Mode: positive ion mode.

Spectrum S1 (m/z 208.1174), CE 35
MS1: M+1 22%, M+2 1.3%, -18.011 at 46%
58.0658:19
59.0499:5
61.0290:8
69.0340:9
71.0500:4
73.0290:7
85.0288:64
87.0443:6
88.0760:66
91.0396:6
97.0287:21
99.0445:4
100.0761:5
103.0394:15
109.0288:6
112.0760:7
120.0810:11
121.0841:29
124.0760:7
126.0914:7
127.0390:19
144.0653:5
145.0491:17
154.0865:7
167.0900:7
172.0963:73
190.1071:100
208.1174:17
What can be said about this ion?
C8H18NO5+; most likely C8H17NO5 as [M+H]+. No structure assigned. RT 3.9 min.
Assigned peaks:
  58.0658: C3H8N+
  59.0499: C3H7O+
  61.0290: C2H5O2+
  69.0340: C4H5O+
  71.0500: C4H7O+
  73.0290: C3H5O2+
  85.0288: C4H5O2+
  87.0443: C4H7O2+
  88.0760: C4H10NO+
  91.0396: C3H7O3+
  97.0287: C5H5O2+
  100.0761: C5H10NO+
  103.0394: C4H7O3+
  109.0288: C6H5O2+
  112.0760: C6H10NO+
  124.0760: C7H10NO+
  126.0914: C7H12NO+
  127.0390: C6H7O3+
  144.0653: C6H10NO3+
  145.0491: C6H9O4+
  154.0865: C8H12NO2+
  172.0963: C8H14NO3+
  190.1071: C8H16NO4+
  208.1174: C8H18NO5+ precursor
Possible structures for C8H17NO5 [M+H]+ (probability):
  2-(ethylamino)-6-(hydroxymethyl)oxane-3,4,5-triol, CCNC1OC(CO)C(O)C(O)C1O (0.15)
  3-(ethylamino)-6-(hydroxymethyl)oxane-2,4,5-triol, CCNC1C(O)OC(CO)C(O)C1O (0.09)
  2-(ethylamino)-3,4,5,6-tetrahydroxyhexanal, CCNC(C=O)C(O)C(O)C(O)CO (0.05)
  none of these (0.71)

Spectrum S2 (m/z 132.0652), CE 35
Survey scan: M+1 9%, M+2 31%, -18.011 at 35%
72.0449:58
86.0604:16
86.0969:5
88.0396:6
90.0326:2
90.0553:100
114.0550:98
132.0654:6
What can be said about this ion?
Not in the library, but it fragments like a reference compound (CCCCC(=O)NCCC(=O)O) offset by -42.0470 = -C3H6. Likely C5H9NO3, observed as [M+H]+. Treat the relationship as a lead only. RT 3.8 min.
Assigned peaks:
  72.0449: C3H6NO+
  86.0604: C4H8NO+
  90.0553: C3H8NO2+
  114.0550: C5H8NO2+
  132.0654: C5H10NO3+ precursor

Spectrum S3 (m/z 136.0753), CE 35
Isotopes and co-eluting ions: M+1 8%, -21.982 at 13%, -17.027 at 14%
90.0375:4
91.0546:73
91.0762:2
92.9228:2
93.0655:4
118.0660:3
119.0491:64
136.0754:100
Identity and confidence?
Composition C8H10NO+; not identified further. RT 6.0 min.
Assigned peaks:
  91.0546: C7H7+
  119.0491: C8H7O+
  136.0754: C8H10NO+ precursor

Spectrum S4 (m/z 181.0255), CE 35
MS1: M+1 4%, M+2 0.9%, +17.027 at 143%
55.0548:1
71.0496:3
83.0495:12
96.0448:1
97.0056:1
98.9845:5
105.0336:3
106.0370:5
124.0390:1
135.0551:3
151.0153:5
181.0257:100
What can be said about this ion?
Composition C5H10O5P+; not identified further. RT 2.8 min.
Assigned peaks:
  55.0548: C4H7+
  71.0496: C4H7O+
  83.0495: C5H7O+
  97.0056: CH6O3P+
  98.9845: H4O4P+
  151.0153: C4H8O4P+
  181.0257: C5H10O5P+ precursor
Possible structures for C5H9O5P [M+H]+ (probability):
  O=P12OCC(CO)(CO1)CO2 (0.31)
  O=P1(O)OCC2(COC2)CO1 (in silico) (0.06)
  none of these (0.63)

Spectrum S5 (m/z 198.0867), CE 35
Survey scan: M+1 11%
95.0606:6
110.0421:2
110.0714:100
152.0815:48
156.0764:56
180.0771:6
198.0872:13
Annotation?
Level 2: N-Acetylhistidine | C8H11N3O3 | [M+H]+ | CC(=O)NC(Cc1cnc[nH]1)C(=O)O A positional isomer or stereoisomer could give the same spectrum. RT 4.7 min.
Assigned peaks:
  95.0606: C5H7N2+
  110.0714: C5H8N3+ histidine immonium
  152.0815: C7H10N3O+
  156.0764: C6H10N3O2+
  180.0771: C8H10N3O2+
  198.0872: C8H12N3O3+ precursor

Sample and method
Source: Mus musculus
Acquired on: Thermo Q Exactive Orbitrap
Genotype: wild type dam
Material: maternal serum
Health: normal pregnancy (euglycemic)
Treatment: 13C-glucose infusion of dam for 3 hours
Time: embryonic day 15
Sample: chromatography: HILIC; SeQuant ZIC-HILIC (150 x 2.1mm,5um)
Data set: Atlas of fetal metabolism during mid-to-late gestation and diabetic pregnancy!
